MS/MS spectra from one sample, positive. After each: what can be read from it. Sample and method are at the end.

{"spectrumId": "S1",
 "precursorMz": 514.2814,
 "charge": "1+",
 "ions": [[121.0993,10.3],[126.0212,100.0,"C2H8NO3S+"],[133.1018,13.9],[145.0996,10.1,"C11H13+"],[147.1155,15.9,"C11H15+"],[159.1158,18.8,"C12H15+"],[171.1157,11.4,"C13H15+"],[173.1335,11.9],[175.0858,13.3],[175.1091,12.1],[197.1327,11.9,"C15H17+"],[199.1483,11.7,"C15H19+"],[208.0638,25.4,"C7H14NO4S+"],[211.1477,21.0,"C16H19+"],[213.1634,11.7,"C16H21+"],[227.1395,12.2],[229.1572,10.5,"C16H21O+"],[319.2413,14.7,"C24H31+"],[325.2531,10.6],[335.2372,29.8],[337.2514,29.0,"C24H33O+"],[353.2460,26.7,"C24H33O2+"],[355.2611,14.1,"C24H35O2+"],[371.2576,15.5,"C24H35O3+"],[460.2512,12.3],[462.2668,28.6],[478.2609,12.8,"C26H40NO5S+ (loss of 2 H2O)"],[496.2669,13.4]]}
Assignment: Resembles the [M+H-H2O]+ spectrum of taurohyocholic acid (CC(CCC(=O)NCCS(=O)(=O)O)C1CCC2C3C(O)C(O)C4CC(O)CCC4(C)C3CCC12C, m/z 498.2884); the precursor differs by +O. (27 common, 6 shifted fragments) Ion formula C26H44NO7S+. Treat the relationship as a lead only. Retention time: 2.2 min.

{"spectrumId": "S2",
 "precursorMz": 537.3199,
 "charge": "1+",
 "ions": [[85.0267,12.3],[109.1018,11.3],[126.0212,61.4,"C2H8NO3S+"],[128.0184,8.8,"CH6NO6+"],[135.1141,15.8],[144.1000,16.9],[145.1002,7.6,"C11H13+"],[147.1166,7.5,"C11H15+"],[148.0011,10.8],[161.0930,7.2],[162.1109,7.5,"C7H16NO3+"],[173.1319,9.0,"C13H17+"],[205.1947,17.0,"C15H25+"],[213.1678,7.1],[223.2078,9.4],[251.1772,8.6],[251.1982,8.0,"C16H27O2+"],[268.2260,10.4,"C16H30NO2+"],[269.2117,10.6,"C16H29O3+"],[287.2227,39.5,"C19H29NO+•"],[325.2340,16.7],[358.2053,20.9,"C18H32NO4S+"],[376.2071,9.4],[411.3217,26.0,"C23H43N2O4+"],[412.3037,100.0,"C23H42NO5+"],[413.3079,31.5],[535.3049,8.6],[537.3175,94.1,"precursor"]]}
Assignment: Likely formula C25H48N2O8S ([M+H]+, ion C25H49N2O8S+). Class: Fatty Acyls. Retention time: 2.3 min.
Candidates for C25H48N2O8S [M+H]+, with the chance of each: C[N+](C)(C)CC(CC(=O)[O-])OC(=O)CCCCCCCCCCCCCCC(=O)NCCS(=O)(=O)O (in silico), p=0.22; not listed, p=0.78

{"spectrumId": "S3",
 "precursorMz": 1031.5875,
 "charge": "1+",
 "ions": [[126.0213,34.4,"C2H8NO3S+"],[334.1552,6.6],[335.2361,8.2],[337.2527,13.2],[338.2530,3.9],[353.2454,5.9],[355.2622,7.0,"C24H35O2+"],[450.2681,4.0],[460.2487,7.2],[462.2663,48.6],[463.2671,13.2],[464.2659,3.2],[478.2607,29.2],[479.2641,12.9],[480.2761,100.0],[481.2793,36.0],[482.2742,7.5],[494.2538,3.3],[496.2706,49.1],[497.2756,11.7],[498.2850,26.6],[499.2888,6.7],[512.2632,5.9],[513.2712,3.6],[514.2830,11.5],[515.2822,3.6],[516.2963,6.2],[1031.5875,5.1,"precursor"]]}
Assignment: Composition C52H91N2O14S2+; not identified further. Retention time: 2.2 min.
Candidates for C26H45NO7S [2M+H]+, with the chance of each: taurohyocholic acid, CC(CCC(=O)NCCS(=O)(=O)O)C1CCC2C3C(O)C(O)C4CC(O)CCC4(C)C3CCC12C, p=0.30; Taurocholic acid, CC(CCC(=O)NCCS(=O)(=O)O)C1CCC2C3C(O)CC4CC(O)CCC4(C)C3CC(O)C12C, p=0.13; not listed, p=0.57

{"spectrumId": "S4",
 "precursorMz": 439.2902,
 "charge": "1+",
 "ions": [[86.0946,9.0],[91.0555,6.7],[98.0552,9.0],[116.0708,30.6,"C5H10NO2+"],[120.0806,7.5,"C8H10N+"],[126.0522,6.9],[129.1031,6.7],[147.0439,47.4,"C9H7O2+"],[148.0471,12.8],[160.0407,11.3],[174.0531,6.0],[183.0960,5.7,"C5H15N2O5+"],[183.1480,100.0,"C10H19N2O+"],[184.0748,10.8,"C12H10NO+"],[184.1520,10.5],[185.1669,6.9],[204.1020,54.6,"C12H14NO2+"],[205.1028,8.1],[211.1429,72.4,"C11H19N2O2+"],[212.1471,15.5],[215.1373,5.9,"C10H19N2O3+"],[218.1194,6.7],[227.1198,6.3],[229.1519,27.9],[275.1752,10.8,"C16H23N2O2+"],[292.2040,14.4,"C21H26N+"],[324.2253,7.1,"C17H30N3O3+"],[326.2086,12.7]]}
Assignment: Likely formula C22H38N4O5 ([M+H]+, ion C22H39N4O5+). Class: Polypeptides. Retention time: 2.0 min.
Candidates for C22H38N4O5 [M+H]+, with the chance of each: CCC(C)C(N)C(=O)N1CCCC1C(=O)NC(CC(C)C)C(=O)N1CCCC1C(=O)O (in silico), p=0.04; CC(C)CC(N)C(=O)N1CCCC1C(=O)NC(CC(C)C)C(=O)N1CCCC1C(=O)O (in silico), p=0.04; CCC(C)C(N)C(=O)N1CCCC1C(=O)NC(C(=O)N1CCCC1C(=O)O)C(C)CC (in silico), p=0.03; not listed, p=0.89

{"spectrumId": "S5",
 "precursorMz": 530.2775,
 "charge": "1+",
 "ions": [[107.0851,8.4,"C8H11+"],[126.0208,39.3,"C2H8NO3S+"],[147.1160,5.5,"C11H15+"],[159.1157,12.7,"C12H15+"],[160.0427,8.3],[174.0558,5.3],[189.1249,5.8],[199.1492,7.4],[208.0635,13.6,"C7H14NO4S+"],[209.1308,14.1,"C16H17+"],[213.1617,5.8,"C16H21+"],[227.1414,18.5,"C16H19O+"],[227.1809,5.6,"C14H27S+"],[229.1587,6.1,"C16H21O+"],[241.1576,6.2,"C17H21O+"],[241.1963,7.9],[314.2110,5.9],[319.2402,21.9,"C24H31+"],[335.2378,5.7],[337.2501,51.9,"C24H33O+"],[338.2552,6.9],[387.2504,28.3,"C24H35O4+"],[388.2563,13.3],[460.2505,7.1],[462.2659,100.0],[463.2665,9.4],[480.2748,23.1],[512.2637,5.3,"C26H42NO7S+ (loss of H2O)"]]}
Assignment: Level 3: related to the [M+H-H2O]+ ion of taurohyocholic acid, CC(CCC(=O)NCCS(=O)(=O)O)C1CCC2C3C(O)C(O)C4CC(O)CCC4(C)C3CCC12C, with +O2 (+31.9898 Da). (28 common, 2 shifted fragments) Ion formula C26H44NO8S+. The scaffold is a hypothesis. Retention time: 2.2 min.

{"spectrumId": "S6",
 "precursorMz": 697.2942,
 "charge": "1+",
 "ions": [[116.0697,9.8,"C5H10NO2+"],[121.0282,17.2,"C7H5O2+"],[126.0549,15.4,"C6H8NO2+"],[138.0561,13.3],[144.0651,9.9,"C6H10NO3+"],[166.0511,9.8],[167.0329,35.6,"C8H7O4+"],[179.0334,11.8],[186.0757,26.5,"C8H12NO4+"],[196.0602,12.1,"C9H10NO4+"],[197.0443,31.5],[203.1020,9.4,"C8H15N2O4+"],[204.0856,23.4,"C8H14NO5+"],[214.0700,11.0,"C9H12NO5+"],[215.0542,12.3],[219.1339,14.7,"C9H19N2O4+"],[228.1339,13.6,"C10H18N3O3+"],[232.0790,9.3,"C13H14NOS+"],[247.1103,18.3],[256.0804,13.0,"C11H14NO6+"],[274.0912,100.0,"C11H16NO7+"],[275.0937,12.7],[292.1017,30.6,"C11H18NO8+"],[316.1339,18.5],[334.1434,9.9],[428.2487,8.6,"C18H38NO10+"],[446.2619,11.5,"C24H36N3O5+"],[449.2046,13.4]]}
Assignment: Level 4: C28H48N4O14S | [M+H]+. Retention time: 1.7 min.

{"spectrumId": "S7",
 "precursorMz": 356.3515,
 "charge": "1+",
 "ions": [[93.0705,0.8,"C7H9+"],[95.0861,1.1,"C7H11+"],[97.1017,0.8,"C7H13+"],[107.0837,0.7],[117.0718,0.9],[121.0999,0.6],[123.0813,0.6],[131.0859,0.6],[135.1170,0.6],[137.1326,1.0,"C10H17+"],[157.1006,0.6],[159.1189,1.3],[175.1503,0.6],[184.2053,8.9,"C12H26N+"],[185.2099,0.9],[189.1596,0.6],[198.1818,1.1],[199.1899,0.7],[200.1998,18.1,"C12H26NO+"],[201.2062,1.8],[202.2159,17.0,"C12H28NO+"],[203.2202,1.5],[223.1735,0.9],[356.3513,100.0,"precursor"]]}
Assignment: Composition C22H46NO2+; not identified further. Retention time: 2.4 min.

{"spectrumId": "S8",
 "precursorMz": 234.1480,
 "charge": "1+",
 "ions": [[86.0963,7.1,"C5H12N+"],[103.0516,8.3],[107.0478,8.8,"C7H7O+"],[120.0830,7.1],[123.0601,8.8],[126.0249,6.9],[133.0899,7.1],[134.0530,7.3],[144.0765,12.3],[144.1082,6.9],[145.0875,37.6,"C10H11N+•"],[146.0897,9.6],[157.0880,10.4,"C11H11N+•"],[159.0594,9.4],[172.0752,68.3,"C11H10NO+ (loss of C3H10O)"],[173.0823,78.1,"C11H11NO+•"],[174.0570,7.7],[174.0845,15.0],[186.0904,61.2,"C12H12NO+ (loss of C2H8O)"],[188.1079,29.2],[189.0777,16.9],[189.1109,6.9],[190.0754,10.2],[193.1351,7.7],[200.1073,9.8,"C13H14NO+ (loss of CH6O)"],[201.1148,100.0,"C13H15NO+•"],[202.1160,33.4],[216.1385,17.3,"C14H18NO+ (loss of H2O)"]]}
Assignment: Composition C14H20NO2+; not identified further. Class: Indoles and derivatives. Retention time: 2.1 min.

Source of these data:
Organism: Mus musculus
Acquired on: impact
Study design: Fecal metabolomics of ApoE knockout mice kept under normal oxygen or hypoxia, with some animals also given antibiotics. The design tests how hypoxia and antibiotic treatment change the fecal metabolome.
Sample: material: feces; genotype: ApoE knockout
Study: ApoE-Knockout Mice Hypoxia Antibiotics
MassIVE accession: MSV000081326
